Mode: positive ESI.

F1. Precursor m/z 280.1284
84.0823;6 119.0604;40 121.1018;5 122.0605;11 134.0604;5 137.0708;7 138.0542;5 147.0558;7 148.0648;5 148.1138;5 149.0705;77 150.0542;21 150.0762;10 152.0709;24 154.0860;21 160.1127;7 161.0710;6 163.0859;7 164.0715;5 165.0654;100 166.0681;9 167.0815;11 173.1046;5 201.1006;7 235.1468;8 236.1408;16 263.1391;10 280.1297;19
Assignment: Ion formula C13H18N3O4+; adduct and structure open. Elutes at 2.6 min.
Peak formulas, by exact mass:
- 119.0604: C7H7N2+
- 121.1018: C9H13+
- 122.0605: C7H8NO+
- 134.0604: C8H8NO+
- 137.0708: C7H9N2O+
- 138.0542: C7H8NO2+
- 147.0558: C8H7N2O+
- 149.0705: C8H9N2O+
- 150.0542: C8H8NO2+
- 152.0709: C8H10NO2+
- 154.0860: C8H12NO2+
- 160.1127: C11H14N+
- 161.0710: C9H9N2O+
- 163.0859: C9H11N2O+
- 165.0654: C8H9N2O2+
- 167.0815: C8H11N2O2+
- 280.1297: C13H18N3O4+ precursor
Structure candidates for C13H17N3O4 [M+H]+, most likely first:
- Cc1ncc(CO)c(C=NN2CCCC2C(=O)O)c1O (in silico) 12%
- other 88%

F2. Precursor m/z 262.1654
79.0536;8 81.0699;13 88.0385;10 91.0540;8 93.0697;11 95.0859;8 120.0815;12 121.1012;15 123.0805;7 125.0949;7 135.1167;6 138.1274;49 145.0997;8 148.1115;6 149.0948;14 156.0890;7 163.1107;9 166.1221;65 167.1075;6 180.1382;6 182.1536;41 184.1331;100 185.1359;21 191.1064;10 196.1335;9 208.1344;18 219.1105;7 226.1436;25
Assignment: C12H24NO5+; most likely C12H23NO5 as [M+H]+. No structure assigned. Elutes at 2.6 min.
Peak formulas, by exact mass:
- 79.0536: C6H7+
- 81.0699: C6H9+
- 88.0385: C3H6NO2+
- 91.0540: C7H7+
- 93.0697: C7H9+
- 95.0859: C7H11+
- 120.0815: C8H10N+
- 121.1012: C9H13+
- 123.0805: C8H11O+
- 135.1167: C10H15+
- 138.1274: C9H16N+
- 148.1115: C10H14N+
- 163.1107: C11H15O+ loss of CH9NO4
- 166.1221: C10H16NO+ loss of C2H8O4
- 167.1075: C10H15O2+ loss of C2H9NO3
- 180.1382: C11H18NO+ loss of CH6O4
- 182.1536: C11H20NO+ loss of CH4O4
- 184.1331: C10H18NO2+ loss of C2H6O3
- 191.1064: C12H15O2+ loss of H9NO3
- 196.1335: C11H18NO2+ loss of CH6O3
- 226.1436: C12H20NO3+ loss of 2 H2O

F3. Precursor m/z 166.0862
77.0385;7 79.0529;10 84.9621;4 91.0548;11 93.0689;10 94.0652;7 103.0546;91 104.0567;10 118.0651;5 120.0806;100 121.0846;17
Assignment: Neutral formula C9H11NO2 ([M+H]+); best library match Phenylalanine, SMILES NC(Cc1ccccc1)C(=O)O. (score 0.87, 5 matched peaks). Elutes at 0.5 min.
Peak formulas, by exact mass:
- 91.0548: C7H7+ benzyl/tropylium
- 93.0689: C7H9+ loss of C2H3NO2
- 103.0546: C8H7+ loss of CH5NO2
- 120.0806: C8H10N+ phenylalanine immonium

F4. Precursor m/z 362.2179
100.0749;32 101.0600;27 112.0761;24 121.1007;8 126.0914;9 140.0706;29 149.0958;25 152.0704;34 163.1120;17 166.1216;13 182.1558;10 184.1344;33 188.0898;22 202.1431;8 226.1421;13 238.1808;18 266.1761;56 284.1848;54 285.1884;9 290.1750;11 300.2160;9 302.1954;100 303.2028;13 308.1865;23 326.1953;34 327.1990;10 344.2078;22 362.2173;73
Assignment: C17H32NO7+; most likely C17H31NO7 as [M+H]+. No structure assigned. Elutes at 3.1 min.
Peak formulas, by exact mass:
- 100.0749: C5H10NO+
- 101.0600: C5H9O2+
- 112.0761: C6H10NO+
- 121.1007: C9H13+
- 126.0914: C7H12NO+
- 140.0706: C7H10NO2+
- 149.0958: C10H13O+
- 152.0704: C8H10NO2+
- 163.1120: C11H15O+
- 166.1216: C10H16NO+
- 202.1431: C10H20NO3+
- 238.1808: C14H24NO2+
- 284.1848: C15H26NO4+ loss of C2H6O3
- 290.1750: C17H24NO3+ loss of H8O4
- 300.2160: C16H30NO4+ loss of CH2O3
- 302.1954: C15H28NO5+ loss of C2H4O2
- 308.1865: C17H26NO4+ loss of 3 H2O
- 326.1953: C17H28NO5+ loss of 2 H2O
- 344.2078: C17H30NO6+ loss of H2O
- 362.2173: C17H32NO7+ precursor

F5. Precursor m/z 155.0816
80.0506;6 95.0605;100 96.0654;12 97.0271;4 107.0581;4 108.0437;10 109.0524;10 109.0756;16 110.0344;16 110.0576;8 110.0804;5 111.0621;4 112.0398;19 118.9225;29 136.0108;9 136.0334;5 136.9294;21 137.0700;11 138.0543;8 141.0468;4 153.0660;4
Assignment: C7H11N2O2+; most likely C7H10N2O2 as [M+H]+. No structure assigned. Elutes at 0.3 min.
Peak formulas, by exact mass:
- 95.0605: C5H7N2+ loss of C2H4O2
- 108.0437: C6H6NO+ loss of CH5NO
- 109.0756: C6H9N2+ loss of CH2O2
- 112.0398: C5H6NO2+ loss of C2H5N
- 137.0700: C7H9N2O+ loss of H2O
- 138.0543: C7H8NO2+ loss of NH3

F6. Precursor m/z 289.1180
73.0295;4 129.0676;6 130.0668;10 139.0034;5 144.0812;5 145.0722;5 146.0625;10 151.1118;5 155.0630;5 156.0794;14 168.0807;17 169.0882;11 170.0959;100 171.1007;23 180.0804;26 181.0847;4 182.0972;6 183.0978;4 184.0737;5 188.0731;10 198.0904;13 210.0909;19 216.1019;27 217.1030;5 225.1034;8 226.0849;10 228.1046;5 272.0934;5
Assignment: C15H17N2O4+; most likely C15H16N2O4 as [M+H]+. No structure assigned. Elutes at 2.6 min.
Peak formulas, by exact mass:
- 144.0812: C10H10N+
- 168.0807: C12H10N+
- 169.0882: C12H11N+•
- 170.0959: C12H12N+
- 180.0804: C13H10N+
- 182.0972: C13H12N+
- 198.0904: C13H12NO+ loss of C2H5NO3
- 210.0909: C14H12NO+ loss of CH5NO3
- 216.1019: C13H14NO2+ loss of C2H3NO2
Structure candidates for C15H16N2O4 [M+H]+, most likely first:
- O=C(O)CCC1NC(C(=O)O)Cc2c1[nH]c1ccccc21 49%
- O=C(O)CCC1(C(=O)O)NCCc2c1[nH]c1ccccc21 9%
- other 42%

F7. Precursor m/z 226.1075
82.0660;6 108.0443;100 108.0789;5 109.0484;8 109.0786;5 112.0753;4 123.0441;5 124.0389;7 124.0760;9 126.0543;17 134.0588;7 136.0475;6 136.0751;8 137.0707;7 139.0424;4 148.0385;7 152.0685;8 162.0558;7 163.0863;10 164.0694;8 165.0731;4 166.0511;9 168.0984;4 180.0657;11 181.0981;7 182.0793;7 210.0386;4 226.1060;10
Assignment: Ion formula C11H16NO4+; adduct and structure open. Elutes at 0.4 min.
Peak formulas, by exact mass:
- 82.0660: C5H8N+
- 108.0443: C6H6NO+
- 112.0753: C6H10NO+
- 123.0441: C7H7O2+
- 124.0389: C6H6NO2+
- 124.0760: C7H10NO+
- 126.0543: C6H8NO2+
- 136.0751: C8H10NO+ loss of C3H6O3
- 148.0385: C8H6NO2+ loss of C3H10O2
- 162.0558: C9H8NO2+ loss of C2H8O2
- 180.0657: C9H10NO3+ loss of C2H6O
- 226.1060: C11H16NO4+ precursor

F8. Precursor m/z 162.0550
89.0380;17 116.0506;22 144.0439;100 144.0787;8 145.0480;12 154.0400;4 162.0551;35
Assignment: C9H8NO2+; most likely C9H7NO2 as [M+H]+. No structure assigned. Elutes at 1.4 min.
Peak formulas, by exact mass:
- 89.0380: C7H5+ loss of C2H3NO2
- 144.0439: C9H6NO+ loss of H2O
- 162.0551: C9H8NO2+ precursor
Structure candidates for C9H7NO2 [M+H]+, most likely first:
- 2,4-Quinolinediol, Oc1cc(O)c2ccccc2n1 19%
- 2,8-Quinolinediol, O=c1ccc2cccc(O)c2[nH]1 6%
- quinoline-2,6-diol, Oc1ccc2nc(O)ccc2c1 4%
- 7-hydroxy-1H-quinolin-2-one, O=c1ccc2ccc(O)cc2[nH]1 4%
- other 67%

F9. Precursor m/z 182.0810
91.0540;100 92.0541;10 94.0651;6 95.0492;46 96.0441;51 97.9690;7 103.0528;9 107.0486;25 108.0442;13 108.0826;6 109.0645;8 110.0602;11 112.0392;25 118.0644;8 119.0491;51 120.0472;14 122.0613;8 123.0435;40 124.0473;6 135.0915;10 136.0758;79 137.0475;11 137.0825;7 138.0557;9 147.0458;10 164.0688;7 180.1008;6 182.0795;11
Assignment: Formula C9H11NO3, ion [M+H]+. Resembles Tyrosine (NC(Cc1ccc(O)cc1)C(=O)O) but not peak for peak; possibly an isomer. The isomer 3-Hydroxyphenylalanine (NC(Cc1cccc(O)c1)C(=O)O) fits about as well. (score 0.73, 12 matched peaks). Elutes at 0.3 min.
Peak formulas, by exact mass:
- 91.0540: C7H7+ loss of C2H5NO3
- 95.0492: C6H7O+ loss of C3H5NO2
- 107.0486: C7H7O+ loss of C2H5NO2
- 109.0645: C7H9O+ loss of C2H3NO2
- 118.0644: C8H8N+ loss of CH2O2 + H2O
- 119.0491: C8H7O+ loss of CH5NO2
- 123.0435: C7H7O2+ loss of C2H5NO
- 136.0758: C8H10NO+ loss of CH2O2
- 182.0795: C9H12NO3+ precursor

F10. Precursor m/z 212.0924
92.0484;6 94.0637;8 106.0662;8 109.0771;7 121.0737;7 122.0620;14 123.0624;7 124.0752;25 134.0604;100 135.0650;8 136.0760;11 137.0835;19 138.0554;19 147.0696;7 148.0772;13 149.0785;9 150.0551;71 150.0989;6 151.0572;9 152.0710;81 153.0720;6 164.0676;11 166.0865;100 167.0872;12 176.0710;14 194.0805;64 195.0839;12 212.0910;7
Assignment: C10H14NO4+; most likely C10H13NO4 as [M+H]+. No structure assigned. Elutes at 0.4 min.
Peak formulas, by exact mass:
- 92.0484: C6H6N+
- 124.0752: C7H10NO+ loss of C3H4O3
- 134.0604: C8H8NO+ loss of C2H6O3
- 136.0760: C8H10NO+ loss of C2H4O3
- 137.0835: C8H11NO+•
- 138.0554: C7H8NO2+ loss of C3H6O2
- 150.0551: C8H8NO2+ loss of C2H6O2
- 152.0710: C8H10NO2+ loss of C2H4O2
- 166.0865: C9H12NO2+ loss of CH2O2
- 176.0710: C10H10NO2+ loss of 2 H2O
- 194.0805: C10H12NO3+ loss of H2O
- 212.0910: C10H14NO4+ precursor
Structure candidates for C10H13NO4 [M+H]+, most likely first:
- Cc1ncc(CCC(=O)O)c(CO)c1O 33%
- Cc1ncc(CO)c(CCC(=O)O)c1O 7%
- other 60%

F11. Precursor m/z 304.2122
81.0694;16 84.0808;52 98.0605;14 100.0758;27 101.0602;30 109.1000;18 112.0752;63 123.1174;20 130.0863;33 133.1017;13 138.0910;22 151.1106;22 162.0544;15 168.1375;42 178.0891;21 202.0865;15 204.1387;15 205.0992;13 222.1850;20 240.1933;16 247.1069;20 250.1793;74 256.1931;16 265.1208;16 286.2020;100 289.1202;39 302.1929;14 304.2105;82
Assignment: C15H30NO5+; most likely C15H29NO5 as [M+H]+. No structure assigned. Elutes at 3.1 min.
Peak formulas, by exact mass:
- 81.0694: C6H9+
- 84.0808: C5H10N+
- 98.0605: C5H8NO+
- 100.0758: C5H10NO+
- 101.0602: C5H9O2+
- 112.0752: C6H10NO+
- 123.1174: C9H15+
- 130.0863: C6H12NO2+
- 133.1017: C10H13+
- 138.0910: C8H12NO+
- 168.1375: C10H18NO+
- 204.1387: C13H18NO+
- 222.1850: C14H24NO+ loss of CH6O4
- 250.1793: C15H24NO2+ loss of 3 H2O
- 286.2020: C15H28NO4+ loss of H2O
- 304.2105: C15H30NO5+ precursor
Structure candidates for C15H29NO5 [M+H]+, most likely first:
- O=C(O)CCCCCCCC(O)CNCCCCC(=O)O (in silico) 11%
- other 89%

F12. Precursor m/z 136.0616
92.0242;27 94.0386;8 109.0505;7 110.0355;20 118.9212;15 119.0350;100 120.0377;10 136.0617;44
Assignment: Ion formula C5H6N5+; adduct and structure open. Class: Imidazopyrimidines. Elutes at 0.3 min.
Peak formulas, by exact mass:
- 92.0242: C4H2N3+ loss of CH4N2
- 109.0505: C4H5N4+ loss of HCN
- 119.0350: C5H3N4+ loss of NH3
- 136.0617: C5H6N5+ precursor

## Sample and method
Organism: Ceratotherium simum simum
Mass spectrometer: maXis
Preparation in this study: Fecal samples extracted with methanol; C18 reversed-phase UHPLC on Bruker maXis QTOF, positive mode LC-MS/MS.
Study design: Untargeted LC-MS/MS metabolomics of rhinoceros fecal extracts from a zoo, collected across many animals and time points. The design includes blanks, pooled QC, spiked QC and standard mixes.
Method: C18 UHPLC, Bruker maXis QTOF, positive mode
Material: feces
Extract: methanol
Project: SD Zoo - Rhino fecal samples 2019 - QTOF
Tags: rhino, transition, fecal metabolome
